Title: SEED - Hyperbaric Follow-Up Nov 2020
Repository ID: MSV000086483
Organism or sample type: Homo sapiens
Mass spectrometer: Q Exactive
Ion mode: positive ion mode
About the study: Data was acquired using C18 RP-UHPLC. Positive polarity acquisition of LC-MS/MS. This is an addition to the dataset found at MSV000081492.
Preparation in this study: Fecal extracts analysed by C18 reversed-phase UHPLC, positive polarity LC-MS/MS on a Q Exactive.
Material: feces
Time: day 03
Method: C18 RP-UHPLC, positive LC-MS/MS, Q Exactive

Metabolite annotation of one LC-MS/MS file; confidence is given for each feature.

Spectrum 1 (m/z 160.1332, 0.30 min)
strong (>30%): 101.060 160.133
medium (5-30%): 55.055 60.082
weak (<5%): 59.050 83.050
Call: Composition C8H18NO2+; not identified further. Confidence 1.00.
Peaks:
  m/z 160.133 C8H18NO2+ (precursor)
  m/z 101.060 C5H9O2+ (C3H9N lost)
  m/z 83.050 C5H7O+ (C3H11NO lost)
  m/z 60.082 C3H10N+
  m/z 55.055 C4H7+

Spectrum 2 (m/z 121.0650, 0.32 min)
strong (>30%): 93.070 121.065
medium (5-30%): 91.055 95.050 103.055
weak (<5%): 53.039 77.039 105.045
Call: Composition C8H9O+; not identified further. Confidence 1.00.
Peaks:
  m/z 121.065 C8H9O+ (precursor)
  m/z 103.055 C8H7+ (H2O lost)
  m/z 95.050 C6H7O+ (C2H2 lost)
  m/z 93.070 C7H9+ (CO lost)
  m/z 91.055 C7H7+ (CH2O lost)
  m/z 77.039 C6H5+ (C2H4O lost)
  m/z 53.039 C4H5+ (C4H4O lost)

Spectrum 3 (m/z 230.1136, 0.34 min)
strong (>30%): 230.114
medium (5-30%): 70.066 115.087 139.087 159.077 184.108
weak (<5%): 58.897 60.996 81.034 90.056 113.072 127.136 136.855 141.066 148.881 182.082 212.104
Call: Composition C9H16N3O4+; not identified further. Confidence 0.99.
Peaks:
  m/z 230.114 C9H16N3O4+ (precursor)
  m/z 212.104 C9H14N3O3+ (H2O lost)
  m/z 184.108 C8H14N3O2+ (CH2O2 lost)
  m/z 159.077 C6H11N2O3+ (C3H5NO lost)
  m/z 141.066 C6H9N2O2+ (C3H7NO2 lost)
  m/z 139.087 C7H11N2O+ (C2H5NO3 lost)
  m/z 115.087 C5H11N2O+
  m/z 113.072 C5H9N2O+
  m/z 90.056 C3H8NO2+
  m/z 81.034 C5H5O+
  m/z 70.066 C4H8N+

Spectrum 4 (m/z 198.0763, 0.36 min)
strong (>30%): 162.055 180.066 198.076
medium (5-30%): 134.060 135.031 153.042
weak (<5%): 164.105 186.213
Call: Likely formula C9H11NO4 ([M+H]+, ion C9H12NO4+). Likely class: Benzene and substituted derivatives. Confidence 0.99.
Peaks:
  m/z 198.076 C9H12NO4+ (precursor)
  m/z 180.066 C9H10NO3+ (H2O lost)
  m/z 162.055 C9H8NO2+ (2 H2O lost)
  m/z 153.042 C7H7NO3+•
  m/z 134.060 C8H8NO+ (CH2O2 + H2O lost)
Candidates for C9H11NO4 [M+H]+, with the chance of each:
  O=C(O)c1ccc(O)c(NCCO)c1 (in silico) (0.20)
  2-hydroxy-5-(2-hydroxyethylamino)benzoic acid, O=C(O)c1cc(NCCO)ccc1O (0.05)
  not listed (0.75)

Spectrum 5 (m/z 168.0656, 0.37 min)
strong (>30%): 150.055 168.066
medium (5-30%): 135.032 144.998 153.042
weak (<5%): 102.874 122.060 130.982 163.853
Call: Composition C8H10NO3+; not identified further. May be an in-source fragment. Confidence 1.00.
Peaks:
  m/z 168.066 C8H10NO3+ (precursor)
  m/z 153.042 C7H7NO3+•
  m/z 150.055 C8H8NO2+ (H2O lost)

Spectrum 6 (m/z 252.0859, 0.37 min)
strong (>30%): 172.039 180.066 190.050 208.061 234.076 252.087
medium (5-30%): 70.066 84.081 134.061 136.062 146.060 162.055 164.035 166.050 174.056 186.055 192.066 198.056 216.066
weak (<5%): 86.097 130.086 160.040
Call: Composition C12H14NO5+; not identified further. Confidence 0.98.
Peaks:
  m/z 252.087 C12H14NO5+ (precursor)
  m/z 234.076 C12H12NO4+ (H2O lost)
  m/z 216.066 C12H10NO3+ (2 H2O lost)
  m/z 208.061 C10H10NO4+ (C2H4O lost)
  m/z 198.056 C12H8NO2+ (3 H2O lost)
  m/z 192.066 C10H10NO3+ (C2H4O2 lost)
  m/z 190.050 C10H8NO3+ (C2H6O2 lost)
  m/z 186.055 C11H8NO2+ (CH6O3 lost)
  m/z 180.066 C9H10NO3+ (C3H4O2 lost)
  m/z 174.056 C10H8NO2+ (C2H6O3 lost)
  m/z 172.039 C10H6NO2+ (C2H8O3 lost)
  m/z 166.050 C8H8NO3+ (C4H6O2 lost)
  m/z 164.035 C8H6NO3+ (C4H8O2 lost)
  m/z 162.055 C9H8NO2+ (C3H6O3 lost)
  m/z 160.040 C9H6NO2+ (C3H8O3 lost)
  m/z 146.060 C9H8NO+
  m/z 136.062 C4H10NO4+
  m/z 134.061 C8H8NO+
  m/z 84.081 C5H10N+
  m/z 70.066 C4H8N+

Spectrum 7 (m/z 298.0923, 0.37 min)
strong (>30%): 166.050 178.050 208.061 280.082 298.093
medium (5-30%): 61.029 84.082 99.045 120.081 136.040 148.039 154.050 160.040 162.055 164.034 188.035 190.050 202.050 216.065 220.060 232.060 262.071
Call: Composition C13H16NO7+; not identified further. Confidence 1.00.
Peaks:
  m/z 298.093 C13H16NO7+ (precursor)
  m/z 280.082 C13H14NO6+ (H2O lost)
  m/z 262.071 C13H12NO5+ (2 H2O lost)
  m/z 232.060 C12H10NO4+ (CH6O3 lost)
  m/z 208.061 C10H10NO4+ (C3H6O3 lost)
  m/z 202.050 C11H8NO3+ (C2H8O4 lost)
  m/z 190.050 C10H8NO3+
  m/z 188.035 C10H6NO3+
  m/z 178.050 C9H8NO3+
  m/z 166.050 C8H8NO3+
  m/z 164.034 C8H6NO3+
  m/z 162.055 C9H8NO2+
  m/z 160.040 C9H6NO2+
  m/z 154.050 C7H8NO3+
  m/z 148.039 C8H6NO2+
  m/z 136.040 C7H6NO2+
  m/z 120.081 C8H10N+
  m/z 99.045 C5H7O2+
  m/z 84.082 C5H10N+
  m/z 61.029 C2H5O2+
Candidates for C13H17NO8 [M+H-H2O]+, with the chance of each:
  O=C(O)c1ccc(O)c(NCC(=O)C(O)C(O)C(O)CO)c1 (in silico) (0.06)
  O=C(O)c1cc(NC2OC(CO)C(O)C(O)C2O)ccc1O (0.04)
  O=C(O)c1cccc(O)c1NCC(=O)C(O)C(O)C(O)CO (in silico) (0.03)
  not listed (0.87)

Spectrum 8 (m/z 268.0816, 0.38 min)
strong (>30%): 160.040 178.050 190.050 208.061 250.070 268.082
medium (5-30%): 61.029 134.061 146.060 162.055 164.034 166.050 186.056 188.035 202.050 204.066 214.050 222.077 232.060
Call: Composition C12H14NO6+; not identified further. Confidence 1.00.
Peaks:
  m/z 268.082 C12H14NO6+ (precursor)
  m/z 232.060 C12H10NO4+ (2 H2O lost)
  m/z 222.077 C11H12NO4+ (CH2O2 lost)
  m/z 214.050 C12H8NO3+ (3 H2O lost)
  m/z 208.061 C10H10NO4+ (C2H4O2 lost)
  m/z 204.066 C11H10NO3+ (CH2O2 + H2O lost)
  m/z 202.050 C11H8NO3+ (CH6O3 lost)
  m/z 190.050 C10H8NO3+ (C2H6O3 lost)
  m/z 188.035 C10H6NO3+ (C2H8O3 lost)
  m/z 186.056 C11H8NO2+ (CH6O4 lost)
  m/z 178.050 C9H8NO3+ (C3H6O3 lost)
  m/z 166.050 C8H8NO3+
  m/z 164.034 C8H6NO3+
  m/z 162.055 C9H8NO2+
  m/z 160.040 C9H6NO2+
  m/z 146.060 C9H8NO+
  m/z 134.061 C8H8NO+
  m/z 61.029 C2H5O2+

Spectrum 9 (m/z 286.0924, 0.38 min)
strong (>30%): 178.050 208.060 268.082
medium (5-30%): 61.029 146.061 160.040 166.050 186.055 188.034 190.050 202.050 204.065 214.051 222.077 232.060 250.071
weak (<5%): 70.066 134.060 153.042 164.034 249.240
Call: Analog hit: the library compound | O=C(O)c1ccc(O)c(NCC(O)C(O)CO)c1 | [M+H]+ | delta +27.9949 | +CO. 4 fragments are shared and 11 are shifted. That gives C12H15NO7 ([M+H]+). The formula is firmer than the structure.
Peaks:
  m/z 268.082 C12H14NO6+ (H2O lost)
  m/z 250.071 C12H12NO5+ (2 H2O lost)
  m/z 232.060 C12H10NO4+ (3 H2O lost)
  m/z 222.077 C11H12NO4+ (CH2O2 + H2O lost)
  m/z 214.051 C12H8NO3+ (H8O4 lost)
  m/z 208.060 C10H10NO4+ (C2H6O3 lost)
  m/z 204.065 C11H10NO3+ (CH6O4 lost)
  m/z 202.050 C11H8NO3+ (CH8O4 lost)
  m/z 190.050 C10H8NO3+ (C2H8O4 lost)
  m/z 188.034 C10H6NO3+ (C2H10O4 lost)
  m/z 186.055 C11H8NO2+
  m/z 178.050 C9H8NO3+
  m/z 166.050 C8H8NO3+
  m/z 160.040 C9H6NO2+
  m/z 134.060 C8H8NO+
  m/z 61.029 C2H5O2+

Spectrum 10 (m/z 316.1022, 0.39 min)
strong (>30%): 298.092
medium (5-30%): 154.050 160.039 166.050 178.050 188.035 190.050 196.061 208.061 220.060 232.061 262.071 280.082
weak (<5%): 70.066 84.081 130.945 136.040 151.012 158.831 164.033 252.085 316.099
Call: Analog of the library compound (O=C(O)c1ccc(O)c(NCC(O)C(O)C(O)CO)c1); mass difference +27.9949, +CO. 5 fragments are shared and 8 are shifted. Likely C13H17NO8, observed as [M+H]+. The scaffold is a hypothesis.
Peaks:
  m/z 298.092 C13H16NO7+ (H2O lost)
  m/z 280.082 C13H14NO6+ (2 H2O lost)
  m/z 262.071 C13H12NO5+ (3 H2O lost)
  m/z 232.061 C12H10NO4+ (CH8O4 lost)
  m/z 220.060 C11H10NO4+ (C2H8O4 lost)
  m/z 208.061 C10H10NO4+
  m/z 196.061 C9H10NO4+
  m/z 190.050 C10H8NO3+
  m/z 178.050 C9H8NO3+
  m/z 166.050 C8H8NO3+
  m/z 154.050 C7H8NO3+
  m/z 136.040 C7H6NO2+

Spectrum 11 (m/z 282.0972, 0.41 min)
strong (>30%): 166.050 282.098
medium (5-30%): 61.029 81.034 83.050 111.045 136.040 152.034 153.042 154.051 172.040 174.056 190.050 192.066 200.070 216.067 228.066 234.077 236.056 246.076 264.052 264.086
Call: Composition C13H16NO6+; not identified further. Confidence 0.99.
Peaks:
  m/z 282.098 C13H16NO6+ (precursor)
  m/z 246.076 C13H12NO4+ (2 H2O lost)
  m/z 236.056 C11H10NO5+ (C2H6O lost)
  m/z 234.077 C12H12NO4+ (CH4O2 lost)
  m/z 228.066 C13H10NO3+ (3 H2O lost)
  m/z 216.067 C12H10NO3+ (CH6O3 lost)
  m/z 200.070 C12H10NO2+ (CH6O4 lost)
  m/z 192.066 C10H10NO3+ (C3H6O3 lost)
  m/z 190.050 C10H8NO3+ (C3H8O3 lost)
  m/z 174.056 C10H8NO2+
  m/z 172.040 C10H6NO2+
  m/z 166.050 C8H8NO3+
  m/z 154.051 C7H8NO3+
  m/z 153.042 C7H7NO3+•
  m/z 152.034 C7H6NO3+
  m/z 136.040 C7H6NO2+
  m/z 111.045 C6H7O2+
  m/z 83.050 C5H7O+
  m/z 81.034 C5H5O+
  m/z 61.029 C2H5O2+

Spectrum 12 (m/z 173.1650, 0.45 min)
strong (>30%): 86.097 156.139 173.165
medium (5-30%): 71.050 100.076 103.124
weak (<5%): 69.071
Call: Likely formula C9H20N2O ([M+H]+, ion C9H21N2O+). Likely class: Carboximidic acids and derivatives. Confidence 0.99.
Peaks:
  m/z 173.165 C9H21N2O+ (precursor)
  m/z 156.139 C9H18NO+ (NH3 lost)
  m/z 103.124 C5H15N2+ (C4H6O lost)
  m/z 100.076 C5H10NO+ (C4H11N lost)
  m/z 86.097 C5H12N+ (C4H9NO lost)
  m/z 71.050 C4H7O+
Candidates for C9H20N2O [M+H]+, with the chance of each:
  N-(5-aminopentyl)butanamide, CCCC(=O)NCCCCCN (in silico) (0.11)
  N-(5-aminopentyl)-2-methylpropanamide, CC(C)C(=O)NCCCCCN (0.05)
  not listed (0.84)
